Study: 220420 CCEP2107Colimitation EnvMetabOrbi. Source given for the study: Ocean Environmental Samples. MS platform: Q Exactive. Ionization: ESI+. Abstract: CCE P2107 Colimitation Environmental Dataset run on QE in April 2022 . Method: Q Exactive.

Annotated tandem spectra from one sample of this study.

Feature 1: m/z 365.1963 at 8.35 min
95.0856 (rel. 653) [C7H11+]
107.0856 (rel. 1000) [C8H11+]
119.0856 (rel. 698) [C9H11+]
121.1013 (rel. 630) [C9H13+]
123.0805 (rel. 689) [C8H11O+]
135.0806 (rel. 613) [C9H11O+]
145.1012 (rel. 672) [C11H13+]
157.1017 (rel. 624) [C12H13+]
159.1172 (rel. 649) [C12H15+]
171.1168 (rel. 633) [C13H15+]
227.1434 (rel. 606) [C16H19O+]
269.1537 (rel. 716) [C18H21O2+ (C2H8O4 lost)]
287.1644 (rel. 874) [C18H23O3+ (C2H6O3 lost)]
315.1591 (rel. 725) [C19H23O4+ (CH6O2 lost)]
330.1769 (rel. 658)
333.1700 (rel. 734) [C19H25O5+ (CH4O lost)]
347.1852 (rel. 947) [C20H27O5+ (H2O lost)]
365.1956 (rel. 780) [precursor]
Result: The ion is C20H29O6+.

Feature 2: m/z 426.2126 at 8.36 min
173.0962 (rel. 444) [C12H13O+]
201.0912 (rel. 512) [C13H13O2+]
271.1330 (rel. 403)
285.1490 (rel. 408) [C18H21O3+]
299.1279 (rel. 392) [C18H19O4+]
317.1388 (rel. 491) [C18H21O5+]
331.1540 (rel. 671) [C19H23O5+ (C2H9NO3 lost)]
331.1911 (rel. 393) [C20H27O4+ (CH5NO4 lost)]
345.1694 (rel. 407) [C20H25O5+ (CH7NO3 lost)]
359.1485 (rel. 461) [C20H23O6+ (CH9NO2 lost)]
359.1860 (rel. 594)
362.1606 (rel. 1000) [C19H24NO6+ (C2H8O2 lost)]
363.1801 (rel. 470) [C20H27O6+ (CH5NO2 lost)]
377.1589 (rel. 868) [C20H25O7+ (CH7NO lost)]
377.1974 (rel. 426)
391.1743 (rel. 737) [C21H27O7+ (H2O + NH3 lost)]
391.2132 (rel. 551)
409.1822 (rel. 551)
Result: The ion is C21H32NO8+.

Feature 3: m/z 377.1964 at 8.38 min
81.0701 (rel. 333) [C6H9+]
93.0700 (rel. 330) [C7H9+]
95.0856 (rel. 380) [C7H11+]
107.0857 (rel. 436) [C8H11+]
119.0857 (rel. 347) [C9H11+]
133.1014 (rel. 380) [C10H13+]
157.1013 (rel. 354) [C12H13+]
161.0963 (rel. 354) [C11H13O+]
171.1171 (rel. 340) [C13H15+]
173.0961 (rel. 501) [C12H13O+]
281.1538 (rel. 344) [C19H21O2+ (C2H8O4 lost)]
285.1487 (rel. 392) [C18H21O3+ (C3H8O3 lost)]
299.1642 (rel. 544) [C19H23O3+ (C2H6O3 lost)]
317.1751 (rel. 379) [C19H25O4+ (C2H4O2 lost)]
327.1588 (rel. 476) [C20H23O4+ (CH6O2 lost)]
345.1702 (rel. 489) [C20H25O5+ (CH4O lost)]
359.1855 (rel. 532) [C21H27O5+ (H2O lost)]
377.1971 (rel. 1000) [precursor]
Result: The ion is C21H29O6+.

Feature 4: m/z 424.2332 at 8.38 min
89.0599 (rel. 391) [C4H9O2+]
107.0856 (rel. 269) [C8H11+]
109.1014 (rel. 305) [C8H13+]
119.0856 (rel. 458) [C9H11+]
137.0963 (rel. 274) [C9H13O+]
165.0913 (rel. 455) [C10H13O2+]
169.1226 (rel. 1000) [C10H17O2+]
269.1540 (rel. 360)
311.1646 (rel. 364) [C20H23O3+]
329.1752 (rel. 453) [C20H25O4+ (C2H9NO3 lost)]
343.1914 (rel. 330) [C21H27O4+ (CH7NO3 lost)]
357.1699 (rel. 403) [C21H25O5+ (CH9NO2 lost)]
361.2017 (rel. 331) [C21H29O5+ (CH5NO2 lost)]
371.1855 (rel. 347) [C22H27O5+ (2 H2O + NH3 lost)]
375.1426 (rel. 271)
375.1808 (rel. 432) [C21H27O6+ (CH7NO lost)]
389.1966 (rel. 670) [C22H29O6+ (H2O + NH3 lost)]
407.2116 (rel. 395)
Result: Likely formula C22H30O7 ([M+NH4]+, ion C22H34NO7+).

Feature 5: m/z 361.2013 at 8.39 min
93.0700 (rel. 183) [C7H9+]
95.0857 (rel. 209) [C7H11+]
107.0856 (rel. 224) [C8H11+]
119.0858 (rel. 180) [C9H11+]
123.0806 (rel. 171) [C8H11O+]
127.0391 (rel. 697) [C6H7O3+]
135.0805 (rel. 172) [C9H11O+]
149.0964 (rel. 181) [C10H13O+]
159.1170 (rel. 172) [C12H15+]
161.0964 (rel. 198) [C11H13O+]
179.1070 (rel. 187) [C11H15O2+]
269.1538 (rel. 246) [C18H21O2+ (C3H8O3 lost)]
283.1334 (rel. 175) [C18H19O3+ (C3H10O2 lost)]
283.1694 (rel. 194) [C19H23O2+ (C2H6O3 lost)]
311.1643 (rel. 211) [C20H23O3+ (CH6O2 lost)]
329.1751 (rel. 356) [C20H25O4+ (CH4O lost)]
343.1906 (rel. 263) [C21H27O4+ (H2O lost)]
361.2011 (rel. 1000) [precursor]
Result: The ion is C21H29O5+.

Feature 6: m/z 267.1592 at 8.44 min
95.0493 (rel. 143) [C6H7O+]
103.0391 (rel. 259) [C4H7O3+]
107.0856 (rel. 104) [C8H11+]
119.0857 (rel. 105) [C9H11+]
121.1013 (rel. 267) [C9H13+]
147.1169 (rel. 126) [C11H15+]
149.0962 (rel. 118) [C10H13O+]
165.1276 (rel. 1000) [C11H17O+]
175.1121 (rel. 106) [C12H15O+ (C3H8O3 lost)]
189.1277 (rel. 132) [C13H17O+ (C2H6O3 lost)]
193.0861 (rel. 273) [C11H13O3+ (C4H10O lost)]
203.1433 (rel. 369) [C14H19O+ (CH2O2 + H2O lost)]
207.1380 (rel. 234) [C13H19O2+ (C2H4O2 lost)]
221.1537 (rel. 170) [C14H21O2+ (CH2O2 lost)]
231.1383 (rel. 256) [C15H19O2+ (2 H2O lost)]
235.1332 (rel. 164) [C14H19O3+ (CH4O lost)]
249.1487 (rel. 684) [C15H21O3+ (H2O lost)]
267.1593 (rel. 652) [precursor]
Result: The ion is C15H23O4+.

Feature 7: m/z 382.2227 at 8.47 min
81.0701 (rel. 125) [C6H9+]
89.0598 (rel. 161) [C4H9O2+]
93.0700 (rel. 74) [C7H9+]
95.0492 (rel. 128) [C6H7O+]
95.0856 (rel. 57) [C7H11+]
97.0649 (rel. 66) [C6H9O+]
97.1013 (rel. 67) [C7H13+]
111.1169 (rel. 96) [C8H15+]
121.1013 (rel. 229) [C9H13+]
133.0860 (rel. 69) [C6H13O3+]
139.1119 (rel. 1000) [C9H15O+]
165.0912 (rel. 80) [C10H13O2+]
169.0864 (rel. 54) [C9H13O3+]
171.1381 (rel. 994) [C10H19O2+]
177.1122 (rel. 50) [C8H17O4+]
183.1382 (rel. 149) [C11H19O2+]
195.1229 (rel. 108) [C8H19O5+]
347.1855 (rel. 62) [C20H27O5+ (H2O + NH3 lost)]
Result: Likely formula C20H28O6 ([M+NH4]+, ion C20H32NO6+).

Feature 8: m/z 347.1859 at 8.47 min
107.0856 (rel. 239) [C8H11+]
119.0855 (rel. 217) [C9H11+]
121.1013 (rel. 470) [C9H13+]
133.1013 (rel. 236) [C10H13+]
145.1015 (rel. 207) [C11H13+]
157.1014 (rel. 216) [C12H13+]
159.1171 (rel. 271) [C12H15+]
171.1168 (rel. 251) [C13H15+]
201.1276 (rel. 207) [C14H17O+]
221.1537 (rel. 335) [C14H21O2+]
241.1593 (rel. 223) [C17H21O+]
245.1540 (rel. 215) [C16H21O2+]
255.1384 (rel. 218) [C17H19O2+ (C3H8O3 lost)]
269.1538 (rel. 329) [C18H21O2+ (C2H6O3 lost)]
287.1647 (rel. 370) [C18H23O3+ (C2H4O2 lost)]
315.1596 (rel. 247) [C19H23O4+ (CH4O lost)]
329.1753 (rel. 583) [C20H25O4+ (H2O lost)]
347.1852 (rel. 1000) [precursor]
Result: The ion is C20H27O5+.
